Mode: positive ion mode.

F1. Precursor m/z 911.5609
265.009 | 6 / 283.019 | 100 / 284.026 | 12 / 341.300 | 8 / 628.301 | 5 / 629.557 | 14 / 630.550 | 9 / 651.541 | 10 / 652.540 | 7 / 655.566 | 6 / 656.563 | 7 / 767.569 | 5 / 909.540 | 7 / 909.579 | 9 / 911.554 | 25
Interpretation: Likely formula C47H85O13P ([M+Na]+, ion C47H85NaO13P+). (p = 0.95). Observed at 513 s.
Peak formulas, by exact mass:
  911.554 C47H85NaO13P+ precursor
  655.566 C43H75O4+
  283.019 C6H13NaO9P+
  265.009 C6H11NaO8P+

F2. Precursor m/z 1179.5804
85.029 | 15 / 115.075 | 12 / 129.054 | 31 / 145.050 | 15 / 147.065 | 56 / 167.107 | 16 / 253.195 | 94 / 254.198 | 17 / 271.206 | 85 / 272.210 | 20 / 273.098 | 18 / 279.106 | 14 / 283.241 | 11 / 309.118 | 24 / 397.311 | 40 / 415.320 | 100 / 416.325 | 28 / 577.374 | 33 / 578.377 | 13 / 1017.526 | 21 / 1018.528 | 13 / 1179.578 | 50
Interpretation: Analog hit: Protodeltonin | CC(CCC1(O)OC2CC3C4CC=C5CC(OC6OC(CO)C(OC7OC(CO)C(O)C(O)C7O)C(O)C6OC6OC(C)C(O)C(O)C6O)CCC5(C)C4CCC3(C)C2C1C)COC1OC(CO)C(O)C(O)C1O | [M+H-H2O]+ | delta +132.0423 | +C5H8O4. That gives C56H91O26+. The scaffold is a hypothesis. Observed at 284 s.
Peak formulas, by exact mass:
  1179.578 C56H91O26+ precursor
  1018.528 C50H82O21+•
  1017.526 C50H81O21+
  415.320 C27H43O3+
  397.311 C27H41O2+
  309.118 C12H21O9+
  283.241 C21H31+
  279.106 C11H19O8+
  271.206 C19H27O+
  253.195 C19H25+
  167.107 C10H15O2+
  147.065 C6H11O4+
  145.050 C6H9O4+
  129.054 C6H9O3+
  115.075 C6H11O2+
  85.029 C4H5O2+

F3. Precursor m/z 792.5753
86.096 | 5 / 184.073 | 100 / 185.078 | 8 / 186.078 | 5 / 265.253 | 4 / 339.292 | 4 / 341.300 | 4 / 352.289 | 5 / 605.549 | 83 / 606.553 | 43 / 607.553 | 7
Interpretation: No confident match or formula. Observed at 526 s.

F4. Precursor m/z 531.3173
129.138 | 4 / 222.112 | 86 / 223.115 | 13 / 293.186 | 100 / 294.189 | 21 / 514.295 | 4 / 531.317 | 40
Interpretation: [M+H]+ of C28H42N4O6: Kukoamine A, O=C(CCc1ccc(O)c(O)c1)NCCCNCCCCNCCCNC(=O)CCc1ccc(O)c(O)c1, or an isomer much like it. (p = 0.96). Observed at 186 s.
Possible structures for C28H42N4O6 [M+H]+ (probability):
  Kukoamine A, O=C(CCc1ccc(O)c(O)c1)NCCCNCCCCNCCCNC(=O)CCc1ccc(O)c(O)c1 (41%)
  Kukoamine B, NCCCN(CCCCNCCCNC(=O)CCc1ccc(O)c(O)c1)C(=O)CCc1ccc(O)c(O)c1 (14%)
  something else (45%)
Peak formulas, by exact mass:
  531.317 C28H43N4O6+ precursor
  293.186 C16H25N2O3+
  222.112 C12H16NO3+
  129.138 C7H17N2+

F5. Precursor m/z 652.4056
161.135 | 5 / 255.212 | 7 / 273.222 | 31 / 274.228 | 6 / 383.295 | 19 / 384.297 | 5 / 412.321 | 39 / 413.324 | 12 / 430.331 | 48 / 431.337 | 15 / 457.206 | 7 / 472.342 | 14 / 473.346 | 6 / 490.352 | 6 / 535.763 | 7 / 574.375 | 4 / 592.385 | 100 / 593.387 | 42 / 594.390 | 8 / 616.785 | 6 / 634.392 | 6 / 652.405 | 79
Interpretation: Likely formula C35H57NO10 ([M+H]+, ion C35H58NO10+). Class: Steroids and steroid derivatives. (p = 0.94). Observed at 250 s.
Possible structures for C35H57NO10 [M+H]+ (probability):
  CC(=O)OC1CC(CO)CNC12OC1CC3C4CCC5CC(OC6OC(CO)C(O)C(O)C6O)CCC5(C)C4CCC3(C)C1C2C (in silico) (15%)
  something else (85%)
Peak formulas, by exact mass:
  652.405 C35H58NO10+ precursor
  634.392 C35H56NO9+
  592.385 C33H54NO8+
  490.352 C29H48NO5+
  472.342 C29H46NO4+
  457.206 C22H33O10+
  430.331 C27H44NO3+
  412.321 C27H42NO2+
  383.295 C26H39O2+
  273.222 C19H29O+

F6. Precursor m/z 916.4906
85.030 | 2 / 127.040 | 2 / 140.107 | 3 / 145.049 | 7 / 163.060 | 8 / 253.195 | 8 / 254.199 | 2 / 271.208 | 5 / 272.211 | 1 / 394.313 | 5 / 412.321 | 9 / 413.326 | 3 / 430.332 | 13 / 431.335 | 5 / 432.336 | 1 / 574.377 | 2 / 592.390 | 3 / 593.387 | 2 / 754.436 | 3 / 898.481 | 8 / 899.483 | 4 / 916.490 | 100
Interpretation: Likely formula C45H73NO18 ([M+H]+, ion C45H74NO18+). Class: Steroids and steroid derivatives. (p = 0.91). Observed at 291 s.
Possible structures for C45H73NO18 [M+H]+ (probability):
  CC1CNC2(OC3CC4C5CC=C6CC(OC7OC(CO)C(OC8OC(CO)C(O)C(O)C8OC8OC(CO)C(O)C(O)C8O)C(O)C7O)CCC6(C)C5CCC4(C)C3C2C)C(O)C1 (in silico) (8%)
  CC1CNC2(OC3CC4C5CC=C6CC(OC7OC(CO)C(O)C(OC8OC(CO)C(O)C(O)C8O)C7OC7OC(CO)C(O)C(O)C7O)CCC6(C)C5CCC4(C)C3C2C)C(O)C1 (in silico) (4%)
  something else (88%)
Peak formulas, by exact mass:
  916.490 C45H74NO18+ precursor
  899.483 C45H73NO17+•
  898.481 C45H72NO17+
  754.436 C39H64NO13+
  593.387 C30H57O11+
  574.377 C26H56NO12+
  430.332 C27H44NO3+
  412.321 C27H42NO2+
  253.195 C19H25+
  163.060 C6H11O5+
  145.049 C6H9O4+
  140.107 C8H14NO+

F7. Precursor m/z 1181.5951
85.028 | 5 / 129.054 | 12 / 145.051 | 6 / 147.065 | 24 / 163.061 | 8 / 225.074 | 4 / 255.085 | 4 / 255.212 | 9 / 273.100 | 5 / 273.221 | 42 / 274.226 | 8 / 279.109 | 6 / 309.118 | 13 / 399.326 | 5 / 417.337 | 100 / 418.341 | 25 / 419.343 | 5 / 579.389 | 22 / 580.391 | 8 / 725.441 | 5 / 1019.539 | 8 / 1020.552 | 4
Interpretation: Ion formula C56H93O26+; adduct and structure open. Class: Steroids and steroid derivatives. (p = 0.99). Observed at 317 s.
Peak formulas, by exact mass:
  1019.539 C50H83O21+
  417.337 C27H45O3+
  399.326 C27H43O2+
  309.118 C12H21O9+
  273.221 C19H29O+
  255.212 C19H27+
  255.085 C12H15O6+
  163.061 C6H11O5+
  147.065 C6H11O4+
  129.054 C6H9O3+
  85.028 C4H5O2+

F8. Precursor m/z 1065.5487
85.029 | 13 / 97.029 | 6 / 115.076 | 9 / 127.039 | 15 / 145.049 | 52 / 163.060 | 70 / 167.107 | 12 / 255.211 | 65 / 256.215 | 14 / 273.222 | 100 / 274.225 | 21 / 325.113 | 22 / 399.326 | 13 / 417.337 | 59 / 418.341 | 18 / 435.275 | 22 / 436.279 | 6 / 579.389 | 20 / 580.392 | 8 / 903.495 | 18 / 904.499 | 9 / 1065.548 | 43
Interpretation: Ion formula C51H85O23+; adduct and structure open. Class: Steroids and steroid derivatives. (p = 1.00). Observed at 278 s.
Peak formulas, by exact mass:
  1065.548 C51H85O23+ precursor
  903.495 C45H75O18+
  435.275 C25H39O6+
  417.337 C27H45O3+
  399.326 C27H43O2+
  325.113 C12H21O10+
  273.222 C19H29O+
  255.211 C19H27+
  167.107 C10H15O2+
  163.060 C6H11O5+
  145.049 C6H9O4+
  127.039 C6H7O3+
  115.076 C6H11O2+
  97.029 C5H5O2+
  85.029 C4H5O2+

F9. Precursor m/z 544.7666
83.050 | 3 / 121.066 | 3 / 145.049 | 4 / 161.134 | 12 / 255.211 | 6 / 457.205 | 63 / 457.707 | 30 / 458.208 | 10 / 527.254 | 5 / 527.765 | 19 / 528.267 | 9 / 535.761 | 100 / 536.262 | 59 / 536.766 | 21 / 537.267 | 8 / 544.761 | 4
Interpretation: Unassigned. Observed at 253 s.

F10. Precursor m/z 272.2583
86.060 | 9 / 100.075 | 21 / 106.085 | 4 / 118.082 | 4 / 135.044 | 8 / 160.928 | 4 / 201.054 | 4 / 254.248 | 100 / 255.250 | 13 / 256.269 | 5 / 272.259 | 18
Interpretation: Likely formula C16H33NO2 ([M+H]+, ion C16H34NO2+). (p = 0.80). Observed at 360 s.
Possible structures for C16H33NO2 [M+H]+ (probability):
  CCCCCCCCCCCCN1CCOC(O)C1 (in silico) (11%)
  something else (89%)
Peak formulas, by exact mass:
  272.259 C16H34NO2+ precursor
  254.248 C16H32NO+
  100.075 C5H10NO+
  86.060 C4H8NO+

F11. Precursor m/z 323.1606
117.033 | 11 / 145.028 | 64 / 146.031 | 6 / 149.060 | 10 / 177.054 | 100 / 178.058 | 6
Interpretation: Likely formula C16H22N2O5 ([M+H]+, ion C16H23N2O5+). (p = 0.99). Observed at 191 s.
Possible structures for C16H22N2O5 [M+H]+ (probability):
  Feruloyl lysine, COc1cc(C=CC(=O)NCCCCC(N)C(=O)O)ccc1O (in silico) (12%)
  COc1cc(C=CC(=O)NC(CCCCN)C(=O)O)ccc1O (in silico) (3%)
  something else (85%)
Peak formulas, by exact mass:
  177.054 C10H9O3+
  149.060 C9H9O2+
  145.028 C9H5O2+
  117.033 C8H5O+

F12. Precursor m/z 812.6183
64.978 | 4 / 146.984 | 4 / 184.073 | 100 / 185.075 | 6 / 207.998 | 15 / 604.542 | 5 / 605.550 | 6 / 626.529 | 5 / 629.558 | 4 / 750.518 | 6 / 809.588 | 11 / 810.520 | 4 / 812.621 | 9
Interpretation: Likely formula C46H86NO8P ([M+H]+, ion C46H87NO8P+). Class: Glycerophospholipids. (p = 0.93). Observed at 457 s.
Peak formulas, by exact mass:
  812.621 C46H87NO8P+ precursor
  626.529 C37H73NO4P+
  605.550 C39H73O4+
  604.542 C35H75NO4P+
  184.073 C5H15NO4P+
  146.984 C4H4O4P+

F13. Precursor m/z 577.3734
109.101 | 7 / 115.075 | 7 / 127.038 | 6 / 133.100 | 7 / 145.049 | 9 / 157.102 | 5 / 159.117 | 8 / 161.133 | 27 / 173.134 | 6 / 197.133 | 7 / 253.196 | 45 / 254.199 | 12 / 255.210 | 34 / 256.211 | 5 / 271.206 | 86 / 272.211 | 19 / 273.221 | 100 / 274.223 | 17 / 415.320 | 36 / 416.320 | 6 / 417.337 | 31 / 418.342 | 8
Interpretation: Ion formula C33H53O8+; adduct and structure open. (p = 0.95). Observed at 310 s.
Peak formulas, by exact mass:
  417.337 C27H45O3+
  415.320 C27H43O3+
  273.221 C19H29O+
  271.206 C19H27O+
  255.210 C19H27+
  253.196 C19H25+
  161.133 C12H17+
  159.117 C12H15+
  145.049 C6H9O4+
  133.100 C10H13+
  127.038 C6H7O3+
  115.075 C6H11O2+
  109.101 C8H13+

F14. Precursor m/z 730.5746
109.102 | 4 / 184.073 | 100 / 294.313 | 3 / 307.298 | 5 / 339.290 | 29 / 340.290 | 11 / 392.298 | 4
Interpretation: Ion formula C41H81NO7P+; adduct and structure open. Class: Glycerophospholipids. (p = 0.91). Observed at 538 s.
Peak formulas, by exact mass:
  339.290 C21H39O3+
  307.298 C21H39O+
  184.073 C5H15NO4P+

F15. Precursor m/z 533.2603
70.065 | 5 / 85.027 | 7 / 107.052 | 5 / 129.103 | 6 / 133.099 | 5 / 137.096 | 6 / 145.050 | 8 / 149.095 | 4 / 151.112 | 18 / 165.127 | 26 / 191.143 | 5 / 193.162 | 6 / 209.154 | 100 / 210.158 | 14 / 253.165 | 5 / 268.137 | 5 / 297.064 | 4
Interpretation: Likely formula C25H40O12 ([M+H]+, ion C25H41O12+). (p = 0.95). Observed at 230 s.
Peak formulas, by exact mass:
  253.165 C11H25O6+
  209.154 C13H21O2+
  191.143 C13H19O+
  165.127 C11H17O+
  151.112 C10H15O+
  149.095 C10H13O+
  145.050 C6H9O4+
  137.096 C9H13O+
  85.027 C4H5O2+

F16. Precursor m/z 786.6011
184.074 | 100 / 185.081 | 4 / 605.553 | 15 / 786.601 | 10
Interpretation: Ion formula C44H85NO8P+; adduct and structure open. Class: Glycerophospholipids. (p = 0.98). Observed at 428 s.
Peak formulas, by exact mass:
  786.601 C44H85NO8P+ precursor
  605.553 C42H71NO+•
  184.074 C5H15NO4P+

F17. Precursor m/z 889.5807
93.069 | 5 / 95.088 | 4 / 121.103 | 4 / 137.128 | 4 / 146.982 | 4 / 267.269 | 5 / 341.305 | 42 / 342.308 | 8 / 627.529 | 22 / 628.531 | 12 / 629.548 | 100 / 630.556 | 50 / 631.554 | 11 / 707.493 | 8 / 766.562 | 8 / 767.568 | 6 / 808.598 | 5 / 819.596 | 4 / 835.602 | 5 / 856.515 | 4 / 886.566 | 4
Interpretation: Likely formula C47H85O13P ([M+H]+, ion C47H86O13P+). Class: Glycerophospholipids. (p = 0.96). Observed at 544 s.
Peak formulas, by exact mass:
  767.568 C44H79O10+
  630.556 C41H74O4+•
  629.548 C41H73O4+
  341.305 C21H41O3+
  267.269 C18H35O+
  93.069 C7H9+

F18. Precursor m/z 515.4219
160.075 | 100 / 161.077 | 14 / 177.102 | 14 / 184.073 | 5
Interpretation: Ion formula C32H55N2O3+; adduct and structure open. (p = 1.00). Observed at 512 s.
Peak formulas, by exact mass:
  177.102 C10H13N2O+
  160.075 C10H10NO+

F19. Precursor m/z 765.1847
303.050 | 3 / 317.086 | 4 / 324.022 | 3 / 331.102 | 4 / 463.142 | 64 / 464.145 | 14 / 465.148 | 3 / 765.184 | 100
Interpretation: [M+Na]+ of C32H38O20: quercetin 3-(2G-xylosylrutinoside), CC1OC(OCC2OC(Oc3c(-c4ccc(O)c(O)c4)oc4cc(O)cc(O)c4c3=O)C(OC3OCC(O)C(O)C3O)C(O)C2O)C(O)C(O)C1O, or an isomer much like it. Class: Flavonoids. (p = 0.98). Observed at 227 s.
Possible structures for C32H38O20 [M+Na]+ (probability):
  quercetin 3-(2G-xylosylrutinoside), CC1OC(OCC2OC(Oc3c(-c4ccc(O)c(O)c4)oc4cc(O)cc(O)c4c3=O)C(OC3OCC(O)C(O)C3O)C(O)C2O)C(O)C(O)C1O (8%)
  CC1OC(OCC2OC(Oc3c(-c4ccc(O)c(O)c4)oc4cc(O)cc(O)c4c3=O)C(OC3OCC(O)(CO)C3O)C(O)C2O)C(O)C(O)C1O (7%)
  Helicianeoide B, CC1OC(Oc2c(-c3ccc(O)c(O)c3)oc3cc(O)cc(O)c3c2=O)C(OC2OC(COC3OCC(O)C(O)C3O)C(O)C(O)C2O)C(O)C1O (4%)
  CC1OC(OCC2OC(Oc3c(-c4ccc(O)c(O)c4)oc4cc(O)cc(O)c4c3=O)C(O)C(OC3OCC(O)C(O)C3O)C2O)C(O)C(O)C1O (3%)
  something else (78%)
Peak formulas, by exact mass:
  765.184 C32H38NaO20+ precursor
  331.102 C14H19O9+
  317.086 C13H17O9+
  303.050 C15H11O7+

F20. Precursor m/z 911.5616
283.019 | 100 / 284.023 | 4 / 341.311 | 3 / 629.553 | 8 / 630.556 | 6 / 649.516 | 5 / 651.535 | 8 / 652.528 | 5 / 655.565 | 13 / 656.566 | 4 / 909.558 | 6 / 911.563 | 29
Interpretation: [M+Na]+ of PI 38:3, C47H85O13P. (p = 0.92). Observed at 554 s.
Peak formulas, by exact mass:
  283.019 C6H13NaO9P+

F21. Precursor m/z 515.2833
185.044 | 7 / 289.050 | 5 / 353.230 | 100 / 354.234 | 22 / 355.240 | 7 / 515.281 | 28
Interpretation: Likely formula C24H44O10 ([M+Na]+, ion C24H44NaO10+). (p = 0.96). Observed at 288 s.
Peak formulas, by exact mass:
  515.281 C24H44NaO10+ precursor
  353.230 C18H34NaO5+
  185.044 C8H9O5+

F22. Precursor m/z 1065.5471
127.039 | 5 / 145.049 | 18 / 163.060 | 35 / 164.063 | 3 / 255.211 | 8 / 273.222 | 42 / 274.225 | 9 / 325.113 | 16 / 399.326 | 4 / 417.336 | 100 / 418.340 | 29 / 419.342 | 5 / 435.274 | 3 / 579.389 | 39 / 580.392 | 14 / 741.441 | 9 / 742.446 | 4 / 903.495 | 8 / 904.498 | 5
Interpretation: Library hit: Tomatoside A; C51H86O24; [M+H-H2O]+; CC(CCC1(O)OC2CC3C4CCC5CC(OC6OC(CO)C(OC7OC(CO)C(O)C(O)C7OC7OC(CO)C(O)C(O)C7O)C(O)C6O)CCC5(C)C4CCC3(C)C2C1C)COC1OC(CO)C(O)C(O)C1O. Regioisomers cannot be ruled out by MS2. Observed at 311 s.
Peak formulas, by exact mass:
  741.441 C39H65O13+
  435.274 C25H39O6+
  417.336 C27H45O3+
  325.113 C12H21O10+
  273.222 C19H29O+
  255.211 C19H27+
  163.060 C6H11O5+
  145.049 C6H9O4+

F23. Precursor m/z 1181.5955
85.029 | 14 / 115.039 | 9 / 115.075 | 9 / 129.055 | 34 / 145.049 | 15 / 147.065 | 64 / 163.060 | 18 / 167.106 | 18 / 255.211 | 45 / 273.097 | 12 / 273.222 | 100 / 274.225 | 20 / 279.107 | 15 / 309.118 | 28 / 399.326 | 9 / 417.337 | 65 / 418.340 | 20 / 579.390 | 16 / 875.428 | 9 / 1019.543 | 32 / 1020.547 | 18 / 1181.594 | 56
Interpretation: Ion formula C56H93O26+; adduct and structure open. Class: Steroids and steroid derivatives. (p = 0.99). Observed at 285 s.
Peak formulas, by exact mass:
  1181.594 C56H93O26+ precursor
  1020.547 C50H84O21+•
  1019.543 C50H83O21+
  417.337 C27H45O3+
  399.326 C27H43O2+
  309.118 C12H21O9+
  279.107 C11H19O8+
  273.222 C19H29O+
  273.097 C12H17O7+
  255.211 C19H27+
  167.106 C10H15O2+
  163.060 C6H11O5+
  147.065 C6H11O4+
  145.049 C6H9O4+
  129.055 C6H9O3+
  115.075 C6H11O2+
  115.039 C5H7O3+
  85.029 C4H5O2+

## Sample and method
Source given for the study: food metagenome
Mass spectrometer: maXis
Preparation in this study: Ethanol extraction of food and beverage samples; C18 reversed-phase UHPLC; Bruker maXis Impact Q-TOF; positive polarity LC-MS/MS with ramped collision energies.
Extract: ethanol
Material: food and beverage
Method: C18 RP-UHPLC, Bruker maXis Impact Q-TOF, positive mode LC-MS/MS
Dataset: Global Foodomics dataset 3500
Keywords: food
